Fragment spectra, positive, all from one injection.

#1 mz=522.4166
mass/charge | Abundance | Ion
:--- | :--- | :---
62.976 | 0.02 | 
66.069 | 0.02 | 
69.070 | 0.06 | C5H9+
71.086 | 0.05 | C5H11+
71.940 | 0.02 | 
81.070 | 0.06 | C6H9+
83.086 | 0.04 | C6H11+
93.070 | 0.03 | 
95.086 | 0.05 | C7H11+
105.971 | 0.02 | 
109.101 | 0.05 | C8H13+
149.096 | 0.06 | C10H13O+
149.133 | 0.03 | 
165.091 | 1.00 | C10H13O2+
166.094 | 0.12 | 
177.092 | 0.05 | C11H13O2+
191.107 | 0.04 | C12H15O2+
205.123 | 0.05 | C13H17O2+
272.715 | 0.03 | 
413.342 | 0.05 | C28H45O2+
441.336 | 0.07 | C29H45O3+ (C2H11NO2 lost)
459.348 | 0.07 | C29H47O4+ (C2H9NO lost)
Assignment: Ion C31H56NO5+, likely [M+NH4]+ of C31H52O5; structure open. Class: Prenol lipids. Estimated probability 0.92. It comes off at 6.7 min.

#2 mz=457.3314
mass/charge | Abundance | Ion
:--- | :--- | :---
69.070 | 0.07 | C5H9+
81.070 | 0.11 | C6H9+
91.891 | 0.06 | 
93.070 | 0.07 | C7H9+
95.086 | 0.15 | C7H11+
97.101 | 0.05 | C7H13+
107.086 | 0.07 | C8H11+
109.101 | 0.08 | C8H13+
121.101 | 0.09 | C9H13+
123.117 | 0.10 | C9H15+
135.117 | 0.10 | C10H15+
137.133 | 0.05 | C10H17+
149.096 | 0.39 | C10H13O+
163.148 | 0.05 | C12H19+
165.091 | 1.00 | C10H13O2+
166.095 | 0.12 | 
189.128 | 0.07 | C13H17O+
191.107 | 0.07 | C12H15O2+
203.107 | 0.09 | C13H15O2+
205.123 | 0.24 | C13H17O2+
217.122 | 0.06 | C14H17O2+
457.330 | 0.07 | C29H45O4+ (precursor)
Assignment: The ion is C29H45O4+. Class: Prenol lipids. Estimated probability 1.00. It comes off at 6.5 min.

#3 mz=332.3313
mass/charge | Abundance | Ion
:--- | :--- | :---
58.066 | 0.19 | C3H8N+
81.070 | 0.01 | 
91.054 | 0.52 | C7H7+
92.058 | 0.03 | 
95.086 | 0.01 | 
105.034 | 0.02 | 
119.086 | 0.04 | C9H11+
149.060 | 0.23 | 
150.063 | 0.02 | 
151.076 | 0.01 | 
240.269 | 0.22 | C16H34N+ (C7H8 lost)
241.272 | 0.04 | 
332.331 | 1.00 | C23H42N+ (precursor)
Assignment: The ion is C23H42N+. Class: Benzene and substituted derivatives. Estimated probability 1.00. It comes off at 5.8 min.

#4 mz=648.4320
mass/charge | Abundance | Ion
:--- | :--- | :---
57.070 | 0.12 | C4H9+
59.050 | 0.05 | 
71.086 | 0.23 | C5H11+
85.101 | 0.14 | C6H13+
87.044 | 0.49 | C4H7O2+
89.060 | 0.19 | C4H9O2+
103.039 | 1.00 | C4H7O3+
103.075 | 0.03 | 
104.042 | 0.04 | 
121.065 | 0.12 | C8H9O+
131.071 | 0.14 | C6H11O3+
133.086 | 0.12 | C6H13O3+
135.081 | 0.03 | C9H11O+
147.065 | 0.09 | C6H11O4+
147.081 | 0.07 | C10H11O+
149.096 | 0.03 | C10H13O+
165.091 | 0.07 | C10H13O2+
175.097 | 0.09 | C8H15O4+
235.118 | 0.03 | C10H19O6+
247.206 | 0.13 | C17H27O+
291.232 | 0.14 | C19H31O2+
292.236 | 0.03 | 
Assignment: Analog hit: Nonoxynol-9 | CCCCCCCCCc1ccc(OCCOCCOCCOCCOCCOCCOCCOCCOCCO)cc1 | [M+NH4]+ | delta +13.9793 | +O -H2. So [M+NH4]+ of C33H58O11. Reads as CH2 oxidized to a carbonyl. The scaffold is a hypothesis. It comes off at 5.9 min.

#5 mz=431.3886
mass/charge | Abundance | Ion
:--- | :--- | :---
69.070 | 0.02 | 
83.086 | 0.02 | 
90.977 | 0.12 | 
119.086 | 0.21 | C9H11+
135.081 | 0.07 | C9H11O+
149.096 | 1.00 | C10H13O+
150.100 | 0.10 | 
158.964 | 0.07 | 
175.112 | 0.05 | C12H15O+
189.128 | 0.67 | C13H17O+
190.131 | 0.09 | 
203.144 | 0.06 | C14H19O+
226.952 | 0.05 | 
413.378 | 0.04 | C29H49O+ (H2O lost)
Assignment: The ion is C29H51O2+. Estimated probability 0.96. It comes off at 6.6 min.

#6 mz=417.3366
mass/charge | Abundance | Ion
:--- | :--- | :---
69.070 | 0.07 | C5H9+
81.070 | 0.13 | C6H9+
83.086 | 0.05 | C6H11+
95.086 | 0.11 | C7H11+
97.101 | 0.05 | C7H13+
107.086 | 0.06 | C8H11+
109.101 | 0.07 | C8H13+
121.065 | 0.06 | C8H9O+
121.101 | 0.05 | C9H13+
137.060 | 0.22 | C8H9O2+
149.096 | 0.19 | C10H13O+
149.133 | 0.05 | C11H17+
163.112 | 0.07 | C11H15O+
165.091 | 1.00 | C10H13O2+
166.095 | 0.11 | 
175.112 | 0.06 | C12H15O+
177.091 | 0.15 | C11H13O2+
191.107 | 0.10 | C12H15O2+
199.112 | 0.05 | C14H15O+
203.107 | 0.08 | C13H15O2+
205.123 | 0.16 | C13H17O2+
399.290 | 0.12 | 
Assignment: The ion is C27H45O3+. Estimated probability 0.99. It comes off at 6.0 min.
Possible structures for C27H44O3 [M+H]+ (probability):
  0.30 CC(=O)CCC(C)CCCC(C)CCCC1(C)CCc2c(C)c(O)c(C)c(C)c2O1
  0.07 Cc1c(C)c2c(c(C)c1O)CCC(C)(CC(C)CC(=O)CC(C)CCCC(C)C)O2
  0.63 something else

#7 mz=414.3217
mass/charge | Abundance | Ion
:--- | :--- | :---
57.070 | 0.20 | C4H9+
71.086 | 0.51 | C5H11+
81.034 | 0.16 | C5H5O+
81.070 | 0.28 | C6H9+
83.049 | 0.19 | C5H7O+
83.086 | 0.14 | C6H11+
85.101 | 0.30 | C6H13+
89.060 | 0.72 | 
93.070 | 0.14 | C7H9+
95.086 | 0.23 | C7H11+
107.086 | 0.17 | C8H11+
109.101 | 0.15 | C8H13+
119.086 | 1.00 | C9H11+
121.065 | 0.64 | C8H9O+
123.117 | 0.14 | C9H15+
133.086 | 0.35 | 
135.081 | 0.13 | C9H11O+
149.096 | 0.35 | C10H13O+
151.076 | 0.75 | C9H11O2+
165.091 | 0.54 | C10H13O2+
191.107 | 0.14 | C12H15O2+
271.154 | 0.89 | C14H23O5+
Assignment: The ion is C23H44NO5+. Estimated probability 0.99. It comes off at 5.9 min.

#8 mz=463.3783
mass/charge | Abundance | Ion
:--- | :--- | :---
81.070 | 0.03 | 
91.057 | 0.02 | 
95.086 | 0.04 | C7H11+
109.101 | 0.03 | 
137.133 | 0.02 | 
149.096 | 0.43 | C10H13O+
150.100 | 0.05 | 
165.091 | 1.00 | C10H13O2+
166.094 | 0.12 | 
167.056 | 0.02 | 
177.091 | 0.02 | 
203.107 | 0.07 | C13H15O2+
205.123 | 0.06 | C13H17O2+
223.064 | 0.08 | 
225.043 | 0.06 | 
299.062 | 0.10 | 
300.062 | 0.02 | 
427.356 | 0.03 | 
Assignment: Ion C29H51O4+, likely [M+H]+ of C29H50O4; structure open. Class: Prenol lipids. Estimated probability 0.94. It comes off at 6.4 min.
Possible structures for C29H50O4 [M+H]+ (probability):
  0.30 Cc1c(C)c2c(c(C)c1O)CCC(C)(CCCC(C)CCCC(C)(O)CCCC(C)(C)O)O2
  0.08 Cc1c(C)c2c(c(C)c1O)CCC(C)(CCCC(C)CC(O)CC(C)CCCC(C)(C)O)O2
  0.04 Cc1c(C)c2c(c(C)c1O)CC(OO)C(C)(CCCC(C)CCCC(C)CCCC(C)C)O2
  0.58 something else

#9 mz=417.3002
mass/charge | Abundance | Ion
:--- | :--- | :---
69.070 | 0.07 | C5H9+
81.070 | 0.11 | C6H9+
83.086 | 0.05 | C6H11+
93.070 | 0.05 | C7H9+
95.086 | 0.10 | C7H11+
107.086 | 0.07 | C8H11+
109.101 | 0.07 | C8H13+
121.101 | 0.05 | C9H13+
135.117 | 0.05 | C10H15+
137.060 | 0.11 | C8H9O2+
149.096 | 0.22 | C10H13O+
163.112 | 0.05 | C11H15O+
165.091 | 1.00 | C10H13O2+
166.095 | 0.10 | 
175.112 | 0.06 | C12H15O+
177.091 | 0.13 | C11H13O2+
191.107 | 0.11 | C12H15O2+
199.112 | 0.06 | C14H15O+
203.107 | 0.08 | C13H15O2+
205.123 | 0.16 | C13H17O2+
399.290 | 0.14 | C26H39O3+ (H2O lost)
417.300 | 0.07 | C26H41O4+ (precursor)
Assignment: The ion is C26H41O4+. Class: Prenol lipids. Estimated probability 1.00. It comes off at 6.0 min.

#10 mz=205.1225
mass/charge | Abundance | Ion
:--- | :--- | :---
76.076 | 0.02 | 
89.893 | 0.02 | 
90.873 | 0.02 | 
96.131 | 0.02 | 
107.086 | 0.02 | C8H11+ (C5H6O2 lost)
123.080 | 0.02 | C8H11O+ (C5H6O lost)
135.081 | 0.02 | C9H11O+ (C4H6O lost)
138.176 | 0.02 | 
149.096 | 0.12 | C10H13O+ (C3H4O lost)
159.117 | 0.06 | C12H15+ (CH2O2 lost)
161.096 | 0.04 | C11H13O+ (C2H4O lost)
161.151 | 0.02 | 
163.112 | 0.03 | C11H15O+ (C2H2O lost)
165.091 | 0.03 | C10H13O2+ (C3H4 lost)
177.128 | 0.08 | C12H17O+ (CO lost)
187.112 | 0.15 | C13H15O+ (H2O lost)
190.100 | 0.12 | C12H14O2+•
196.988 | 0.02 | 
205.123 | 1.00 | C13H17O2+ (precursor)
Assignment: The ion is C13H17O2+. Estimated probability 1.00. It comes off at 6.1 min.

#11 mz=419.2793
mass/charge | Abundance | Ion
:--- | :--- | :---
71.086 | 0.11 | C5H11+
81.070 | 0.11 | C6H9+
83.086 | 0.12 | C6H11+
89.060 | 0.08 | 
91.892 | 0.10 | 
95.086 | 0.12 | C7H11+
105.070 | 0.10 | C8H9+
109.101 | 0.09 | C8H13+
121.102 | 0.06 | C9H13+
149.096 | 0.38 | C10H13O+
150.100 | 0.09 | 
151.076 | 1.00 | C9H11O2+
161.133 | 0.06 | C12H17+
165.091 | 0.18 | C10H13O2+
167.071 | 0.24 | C9H11O3+
177.092 | 0.12 | C11H13O2+
191.107 | 0.31 | C12H15O2+
205.123 | 0.08 | C13H17O2+
265.217 | 0.09 | C17H29O2+
383.259 | 0.07 | C25H35O3+ (2 H2O lost)
401.268 | 0.09 | C25H37O4+ (H2O lost)
419.277 | 0.13 | C25H39O5+ (precursor)
Assignment: The ion is C25H39O5+. Estimated probability 0.99. It comes off at 6.1 min.

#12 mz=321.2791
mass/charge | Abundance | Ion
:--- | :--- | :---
55.055 | 0.30 | C4H7+
67.055 | 0.84 | C5H7+
69.070 | 0.48 | C5H9+
79.054 | 0.31 | C6H7+
81.034 | 0.28 | C5H5O+
81.070 | 1.00 | C6H9+
83.086 | 0.28 | C6H11+
87.044 | 0.55 | C4H7O2+
91.054 | 0.27 | C7H7+
93.070 | 0.42 | C7H9+
95.086 | 0.95 | C7H11+
97.101 | 0.16 | C7H13+
105.070 | 0.18 | C8H9+
107.086 | 0.27 | C8H11+
109.101 | 0.42 | C8H13+
113.060 | 0.52 | C6H9O2+
119.086 | 0.20 | C9H11+
121.101 | 0.44 | C9H13+
133.102 | 0.24 | C10H13+
135.117 | 0.25 | C10H15+
179.143 | 0.25 | C12H19O+
321.279 | 0.61 | C21H37O2+ (precursor)
Assignment: The ion is C21H37O2+. Estimated probability 1.00. It comes off at 6.3 min.

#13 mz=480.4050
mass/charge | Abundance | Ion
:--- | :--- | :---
57.070 | 0.03 | 
69.070 | 0.02 | 
71.086 | 0.02 | 
89.060 | 0.09 | 
95.086 | 0.02 | 
133.086 | 0.06 | 
149.096 | 0.24 | C10H13O+
150.100 | 0.02 | 
165.091 | 1.00 | C10H13O2+
166.095 | 0.11 | 
177.091 | 0.03 | 
203.107 | 0.05 | C13H15O2+
223.064 | 0.06 | 
225.043 | 0.02 | 
283.175 | 0.04 | 
299.062 | 0.05 | 
345.238 | 0.02 | 
427.357 | 0.09 | C29H47O2+ (2 H2O + NH3 lost)
428.360 | 0.03 | 
Assignment: Ion C29H54NO4+, likely [M+NH4]+ of C29H50O4; structure open. Class: Prenol lipids. Estimated probability 0.98. It comes off at 6.4 min.
Possible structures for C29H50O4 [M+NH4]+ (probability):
  0.07 Cc1c(C)c2c(c(C)c1O)CC(O)C(C)(CCCC(C)CCCC(C)CCCC(C)CO)O2 (in silico)
  0.05 Cc1c(C)c2c(c(C)c1O)CCC(C)(CCCC(C)CC(O)CC(C)CCCC(C)(C)O)O2
  0.04 Cc1c(C)c2c(c(C)c1O)CC(OO)C(C)(CCCC(C)CCCC(C)CCCC(C)C)O2
  0.04 Cc1c(C)c2c(c(C)c1O)CCC(C)(CCCC(C)CCCC(C)(O)CCCC(C)(C)O)O2
  0.80 something else

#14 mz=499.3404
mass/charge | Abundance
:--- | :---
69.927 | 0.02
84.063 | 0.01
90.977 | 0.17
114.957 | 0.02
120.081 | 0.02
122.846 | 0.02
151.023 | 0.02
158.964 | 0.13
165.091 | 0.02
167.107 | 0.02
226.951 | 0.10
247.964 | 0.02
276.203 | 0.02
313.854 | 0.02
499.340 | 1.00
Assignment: Unknown. It comes off at 6.7 min.

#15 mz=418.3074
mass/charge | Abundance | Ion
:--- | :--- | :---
81.070 | 0.02 | 
91.891 | 0.02 | 
95.086 | 0.02 | 
109.101 | 0.04 | 
135.081 | 0.03 | 
136.089 | 0.03 | 
137.097 | 0.02 | 
149.096 | 0.32 | C10H13O+
150.100 | 0.04 | 
164.083 | 0.42 | C10H12O2+•
165.091 | 1.00 | C10H13O2+
166.094 | 0.12 | 
177.092 | 0.03 | 
187.112 | 0.02 | 
189.128 | 0.02 | 
201.128 | 0.02 | 
205.123 | 0.09 | C13H17O2+
372.302 | 0.04 | C23H38N3O+ (CH2O2 lost)
400.297 | 0.14 | C24H38N3O2+ (H2O lost)
401.301 | 0.05 | 
418.308 | 0.49 | C24H40N3O3+ (precursor)
Assignment: Level 4: C24H39N3O3 | [M+H]+. It comes off at 6.5 min.

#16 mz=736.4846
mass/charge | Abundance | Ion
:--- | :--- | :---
57.070 | 0.12 | C4H9+
59.050 | 0.05 | C3H7O+
71.086 | 0.24 | C5H11+
73.029 | 0.03 | 
85.101 | 0.14 | C6H13+
87.044 | 0.40 | C4H7O2+
89.060 | 0.22 | C4H9O2+
103.039 | 1.00 | C4H7O3+
103.076 | 0.03 | 
104.042 | 0.03 | 
121.065 | 0.10 | C8H9O+
131.071 | 0.09 | C6H11O3+
133.086 | 0.15 | C6H13O3+
147.066 | 0.10 | C6H11O4+
147.081 | 0.07 | C10H11O+
149.096 | 0.03 | 
163.112 | 0.04 | 
165.092 | 0.04 | C10H13O2+
175.097 | 0.05 | C8H15O4+
235.118 | 0.03 | 
247.206 | 0.11 | C17H27O+
291.232 | 0.14 | C19H31O2+
Assignment: Ion C37H70NO13+, likely [M+NH4]+ of C37H66O13; structure open. Estimated probability 0.99. It comes off at 5.8 min.
Possible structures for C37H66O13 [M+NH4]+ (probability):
  0.45 CCCCCCCCCc1ccc(OCCOCCOCCOCCOCCOCCOCCOCCOCCOCCOCC(=O)O)cc1
  0.07 CCC(C)CCC(CC)c1ccc(OCCOCCOCCOCCOCCOCCOCCOCCOCCOCCOCC(=O)O)cc1
  0.48 something else

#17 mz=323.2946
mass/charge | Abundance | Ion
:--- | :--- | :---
55.055 | 0.23 | 
57.070 | 1.00 | C4H9+
69.070 | 0.77 | C5H9+
71.086 | 0.89 | C5H11+
81.070 | 0.37 | C6H9+
83.086 | 0.80 | C6H11+
85.101 | 0.56 | C6H13+
95.086 | 0.47 | C7H11+
97.101 | 0.71 | C7H13+
107.086 | 0.21 | C8H11+
109.101 | 0.37 | C8H13+
111.117 | 0.50 | C8H15+
115.076 | 0.22 | 
121.101 | 0.19 | C9H13+
123.117 | 0.21 | C9H15+
125.133 | 0.22 | C9H17+
133.101 | 0.23 | C10H13+
147.117 | 0.31 | C11H15+
151.112 | 0.24 | C10H15O+
161.133 | 0.36 | C12H17+
165.128 | 0.34 | C11H17O+
179.143 | 0.36 | C12H19O+
Assignment: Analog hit: FA 18:2 | [M+H]+ | delta +42.0470 | +C3H6. Ion C21H39O2+, neutral C21H38O2. Likely change: C3H6 more (longer chain). The scaffold is a hypothesis. It comes off at 6.0 min.

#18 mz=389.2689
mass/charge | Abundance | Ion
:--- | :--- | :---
71.086 | 0.02 | 
81.070 | 0.02 | C6H9+
93.070 | 0.02 | C7H9+
121.102 | 0.02 | C9H13+
137.097 | 0.02 | C9H13O+
149.024 | 0.19 | 
149.096 | 0.06 | 
163.148 | 0.03 | C12H19+
165.091 | 1.00 | C10H13O2+
166.095 | 0.11 | 
167.034 | 0.03 | 
167.107 | 0.06 | 
237.185 | 0.04 | 
Assignment: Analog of 5'-Carboxy-alpha-chromanol (Cc1c(C)c2c(c(C)c1O)CCC(C)(CCCC(C)C(=O)O)O2); mass difference +68.0626, +C5H8. So [M+H]+ of C24H36O4. The formula is firmer than the structure. It comes off at 5.9 min.

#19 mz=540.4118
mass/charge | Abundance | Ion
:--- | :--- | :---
57.070 | 0.34 | C4H9+
59.050 | 0.10 | C3H7O+
69.070 | 0.06 | C5H9+
71.086 | 0.34 | C5H11+
81.070 | 0.06 | C6H9+
84.081 | 0.21 | 
85.101 | 0.20 | C6H13+
87.044 | 0.27 | C4H7O2+
89.060 | 0.50 | C4H9O2+
91.890 | 0.07 | 
91.893 | 0.08 | 
103.039 | 1.00 | C4H7O3+
103.076 | 0.15 | C5H11O2+
119.070 | 0.06 | C5H11O3+
131.071 | 0.12 | C6H11O3+
133.086 | 0.37 | C6H13O3+
147.065 | 0.10 | C6H11O4+
177.112 | 0.06 | C8H17O4+
183.211 | 0.05 | C13H27+
341.182 | 0.10 | C14H29O9+
343.221 | 0.06 | 
405.193 | 0.08 | 
Assignment: The ion is C27H58NO9+. Class: Carboxylic acids and derivatives. Estimated probability 1.00. It comes off at 6.2 min.

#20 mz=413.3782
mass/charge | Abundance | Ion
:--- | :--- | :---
119.086 | 0.03 | 
149.096 | 1.00 | C10H13O+
150.100 | 0.10 | 
175.112 | 0.09 | C12H15O+
189.128 | 1.00 | C13H17O+
190.131 | 0.13 | 
203.143 | 0.08 | C14H19O+
413.378 | 0.05 | C29H49O+ (precursor)
Assignment: The ion is C29H49O+. Class: Prenol lipids. Estimated probability 1.00. It comes off at 6.6 min.

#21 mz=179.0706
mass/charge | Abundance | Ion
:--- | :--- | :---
58.066 | 0.05 | 
67.055 | 0.03 | C5H7+
73.029 | 0.12 | C3H5O2+
91.054 | 0.06 | C7H7+ (C3H4O3 lost)
93.070 | 0.03 | C7H9+ (C3H2O3 lost)
95.086 | 0.10 | C7H11+ (C3O3 lost)
100.868 | 0.03 | 
111.969 | 0.11 | 
113.964 | 0.05 | 
116.972 | 0.07 | 
119.049 | 0.10 | C8H7O+ (C2H4O2 lost)
121.065 | 0.07 | C8H9O+ (C2H2O2 lost)
123.081 | 0.17 | C8H11O+ (C2O2 lost)
124.084 | 0.04 | 
129.979 | 0.05 | 
135.117 | 0.06 | 
139.963 | 0.04 | 
146.966 | 0.03 | 
151.076 | 0.18 | C9H11O2+ (CO lost)
162.076 | 0.04 | 
162.148 | 0.04 | 
179.071 | 1.00 | C10H11O3+ (precursor)
Assignment: The ion is C10H11O3+. Estimated probability 1.00. It comes off at 6.5 min.

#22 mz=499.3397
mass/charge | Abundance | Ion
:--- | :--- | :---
57.070 | 0.01 | C4H9+
71.086 | 0.01 | C5H11+
81.070 | 0.02 | C6H9+
85.102 | 0.01 | C6H13+
87.044 | 0.02 | C4H7O2+
91.891 | 0.01 | 
95.086 | 0.02 | C7H11+
103.039 | 0.01 | C4H7O3+
109.101 | 0.01 | C8H13+
121.102 | 0.01 | C9H13+
187.073 | 0.02 | C10H12NaO2+
335.256 | 0.05 | C19H36NaO3+
336.260 | 0.01 | 
338.155 | 0.01 | 
380.203 | 0.02 | 
408.302 | 0.01 | 
429.339 | 0.01 | 
431.248 | 0.02 | 
449.257 | 0.01 | 
481.329 | 0.17 | C29H46NaO4+ (H2O lost)
482.333 | 0.05 | 
499.340 | 1.00 | C29H48NaO5+ (precursor)
Assignment: Ion C29H48NaO5+, likely [M+Na]+ of C29H48O5; structure open. Class: Prenol lipids. Estimated probability 0.92. It comes off at 5.9 min.
Possible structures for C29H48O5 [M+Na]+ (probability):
  0.21 CC1=C(C)C(=O)C(CCC(C)(O)CCCC(C)CCCC(C)CCCC(C)C(=O)O)=C(C)C1=O
  0.09 Cc1c(C)c2c(c(C)c1O)CCC(C)(CCCC(C)CCCC(C)(O)CCCC(C)C(=O)O)O2 (in silico)
  0.70 something else

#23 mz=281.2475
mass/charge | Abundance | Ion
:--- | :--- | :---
55.055 | 0.21 | C4H7+
57.070 | 0.95 | C4H9+
67.055 | 0.35 | C5H7+
69.070 | 0.61 | C5H9+
71.086 | 1.00 | C5H11+
79.054 | 0.24 | C6H7+
81.070 | 0.93 | C6H9+
83.086 | 0.62 | C6H11+
91.054 | 0.13 | C7H7+
93.070 | 0.15 | C7H9+
95.086 | 0.59 | C7H11+
97.101 | 0.51 | C7H13+
107.086 | 0.30 | C8H11+
109.101 | 0.48 | C8H13+
111.117 | 0.17 | C8H15+
119.086 | 0.14 | C9H11+
121.102 | 0.11 | C9H13+
123.117 | 0.47 | C9H15+
133.102 | 0.21 | C10H13+
135.117 | 0.13 | C10H15+
141.128 | 0.43 | C9H17O+
245.227 | 0.12 | C18H29+ (2 H2O lost)
Assignment: The ion is C18H33O2+. Class: Fatty Acyls. Estimated probability 1.00. It comes off at 6.1 min.

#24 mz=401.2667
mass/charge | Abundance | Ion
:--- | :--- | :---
67.055 | 0.01 | 
69.070 | 0.01 | C5H9+
81.070 | 0.01 | C6H9+
84.889 | 0.01 | 
87.044 | 0.01 | C4H7O2+
91.891 | 0.02 | 
95.086 | 0.01 | C7H11+
109.101 | 0.01 | C8H13+
113.060 | 0.03 | C6H9O2+
120.958 | 0.01 | 
121.101 | 0.01 | C9H13+
125.021 | 0.16 | C4H6NaO3+
127.112 | 0.01 | C8H15O+
128.954 | 0.01 | 
135.117 | 0.01 | C10H15+
239.284 | 0.01 | 
248.008 | 0.01 | 
299.235 | 0.02 | C19H32NaO+
311.296 | 0.01 | 
341.245 | 0.01 | C21H34NaO2+ (C2H4O2 lost)
345.237 | 0.01 | 
401.267 | 1.00 | C23H38NaO4+ (precursor)
Assignment: Ion C23H38NaO4+, likely [M+Na]+ of C23H38O4; structure open. Estimated probability 0.92. It comes off at 6.6 min.
Possible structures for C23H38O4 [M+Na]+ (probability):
  0.11 Persenone A, CCCCCC=CCC=CCCCCCC=CC(=O)CC(O)COC(C)=O
  0.08 CCC=CC=CC=CCCCCCCCCC1(C)CC(C)(CC(=O)O)OO1
  0.81 something else

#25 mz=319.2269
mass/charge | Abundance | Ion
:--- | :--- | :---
57.070 | 0.06 | C4H9+
67.055 | 0.05 | C5H7+
69.070 | 0.05 | C5H9+
71.086 | 0.07 | C5H11+
81.070 | 0.09 | C6H9+
83.086 | 0.05 | C6H11+
89.060 | 0.41 | 
93.070 | 0.05 | C7H9+
95.086 | 0.07 | C7H11+
109.101 | 0.05 | C8H13+
113.060 | 0.14 | C6H9O2+
121.101 | 0.05 | C9H13+
135.117 | 0.05 | C10H15+
149.096 | 0.06 | C10H13O+
149.132 | 0.09 | C11H17+
151.097 | 0.22 | 
165.091 | 1.00 | C10H13O2+
166.095 | 0.13 | 
205.123 | 0.07 | C13H17O2+
247.242 | 0.07 | C18H31+ (C2O3 lost)
265.253 | 0.06 | 
319.225 | 0.07 | C20H31O3+ (precursor)
Assignment: The ion is C20H31O3+. Estimated probability 1.00. It comes off at 6.0 min.

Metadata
Organism or sample type: Homo sapiens
MS platform: Q Exactive
Study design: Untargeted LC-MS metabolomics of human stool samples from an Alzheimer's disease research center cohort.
Sample: material: stool
Project: U19 Stanford ADRC Samples
Repository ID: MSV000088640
